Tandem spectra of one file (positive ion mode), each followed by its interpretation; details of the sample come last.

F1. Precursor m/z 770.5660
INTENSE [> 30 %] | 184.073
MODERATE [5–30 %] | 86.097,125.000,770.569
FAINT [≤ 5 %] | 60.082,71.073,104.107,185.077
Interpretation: Composition C43H81NO8P+; not identified further. Class: Glycerophospholipids. RT = 406 s.
Peak formulas, by exact mass: 86.097: C5H12N+ | 125.000: C2H6O4P+ | 770.569: C43H81NO8P+ (precursor)

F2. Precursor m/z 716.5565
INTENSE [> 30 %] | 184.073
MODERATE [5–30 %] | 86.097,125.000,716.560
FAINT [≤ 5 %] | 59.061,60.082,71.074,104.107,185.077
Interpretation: ether phosphatidylcholine; PC O-32:2; C40H78NO7P; [M+H]+. RT = 407 s.
Peak formulas, by exact mass: 86.097: C5H12N+ | 125.000: C2H6O4P+ | 716.560: C40H79NO7P+ (precursor)

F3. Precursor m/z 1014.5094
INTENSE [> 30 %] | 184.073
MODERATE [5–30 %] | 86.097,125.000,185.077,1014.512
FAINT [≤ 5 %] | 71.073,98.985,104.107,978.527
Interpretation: Not annotated. RT = 407 s

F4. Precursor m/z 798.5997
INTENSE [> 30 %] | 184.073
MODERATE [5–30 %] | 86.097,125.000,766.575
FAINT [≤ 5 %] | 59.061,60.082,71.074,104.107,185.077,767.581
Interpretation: Composition C45H85NO8P+; not identified further. Class: Glycerophospholipids. RT = 407 s.
Peak formulas, by exact mass: 86.097: C5H12N+ | 125.000: C2H6O4P+ | 766.575: C44H81NO7P+ (CH4O lost)

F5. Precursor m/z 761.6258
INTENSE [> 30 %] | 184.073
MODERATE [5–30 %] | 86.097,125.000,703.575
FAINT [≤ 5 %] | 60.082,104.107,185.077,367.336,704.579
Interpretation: No confident match or formula. RT = 408 s

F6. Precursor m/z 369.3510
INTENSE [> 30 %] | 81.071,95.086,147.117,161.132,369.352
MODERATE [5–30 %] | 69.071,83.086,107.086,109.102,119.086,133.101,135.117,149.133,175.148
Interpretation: Composition C27H45+; not identified further. RT = 413 s.
Peak formulas, by exact mass: 69.071: C5H9+ | 81.071: C6H9+ | 83.086: C6H11+ | 95.086: C7H11+ | 107.086: C8H11+ | 109.102: C8H13+ | 119.086: C9H11+ | 133.101: C10H13+ | 135.117: C10H15+ | 147.117: C11H15+ | 149.133: C11H17+ | 161.132: C12H17+ | 175.148: C13H19+ | 369.352: C27H45+ (precursor)

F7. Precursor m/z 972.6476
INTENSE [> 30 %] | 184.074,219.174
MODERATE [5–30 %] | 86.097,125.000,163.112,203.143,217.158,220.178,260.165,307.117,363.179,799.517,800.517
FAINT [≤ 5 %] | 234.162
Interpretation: No confident match or formula. RT = 414 s

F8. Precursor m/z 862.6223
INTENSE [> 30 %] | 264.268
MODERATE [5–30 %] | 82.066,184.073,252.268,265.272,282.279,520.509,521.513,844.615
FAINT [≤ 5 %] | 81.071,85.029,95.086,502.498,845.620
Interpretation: C46H87NO13, seen as [M+H]+: Hex2Cer 18:1;O2/16:0. Belongs to dihexosylceramide. RT = 415 s.
Peak formulas, by exact mass: 82.066: C5H8N+ | 85.029: C4H5O2+ | 95.086: C7H11+ | 252.268: C17H34N+ | 264.268: C18H34N+ | 282.279: C18H36NO+ | 502.498: C34H64NO+ | 520.509: C34H66NO2+ | 844.615: C46H86NO12+ (H2O lost)

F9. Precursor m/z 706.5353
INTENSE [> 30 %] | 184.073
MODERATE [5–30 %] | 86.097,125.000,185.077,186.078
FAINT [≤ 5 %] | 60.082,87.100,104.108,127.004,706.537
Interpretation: Level 3: PC 30:0 | C38H76NO8P | [M+H]+. RT = 415 s.
Peak formulas, by exact mass: 86.097: C5H12N+ | 125.000: C2H6O4P+ | 706.537: C38H77NO8P+ (precursor)

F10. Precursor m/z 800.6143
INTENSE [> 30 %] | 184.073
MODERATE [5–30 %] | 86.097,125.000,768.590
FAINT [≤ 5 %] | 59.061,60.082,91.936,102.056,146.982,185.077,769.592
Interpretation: Composition C45H87NO8P+; not identified further. Class: Glycerophospholipids. RT = 416 s.
Peak formulas, by exact mass: 86.097: C5H12N+ | 102.056: C4H8NO2+ | 125.000: C2H6O4P+ | 768.590: C44H83NO7P+ (CH4O lost)

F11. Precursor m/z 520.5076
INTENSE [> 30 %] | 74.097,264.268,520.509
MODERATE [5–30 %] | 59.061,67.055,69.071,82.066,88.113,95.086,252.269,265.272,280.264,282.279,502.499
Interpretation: Composition C34H66NO2+; not identified further. RT = 417 s.
Peak formulas, by exact mass: 67.055: C5H7+ | 69.071: C5H9+ | 74.097: C4H12N+ | 82.066: C5H8N+ | 88.113: C5H14N+ | 95.086: C7H11+ | 252.269: C17H34N+ | 264.268: C18H34N+ | 280.264: C18H34NO+ | 282.279: C18H36NO+ | 502.499: C34H64NO+ (H2O lost) | 520.509: C34H66NO2+ (precursor)

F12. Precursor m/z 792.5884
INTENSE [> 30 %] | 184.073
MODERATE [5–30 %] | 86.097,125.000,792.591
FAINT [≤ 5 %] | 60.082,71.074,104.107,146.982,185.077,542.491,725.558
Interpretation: Level 3: PC O-38:6 | C46H82NO7P | [M+H]+. RT = 418 s.
Peak formulas, by exact mass: 86.097: C5H12N+ | 125.000: C2H6O4P+ | 792.591: C46H83NO7P+ (precursor)

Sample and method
Source: Homo sapiens
Extract: chloroform/methanol (2:1)
Material: plasma
Project: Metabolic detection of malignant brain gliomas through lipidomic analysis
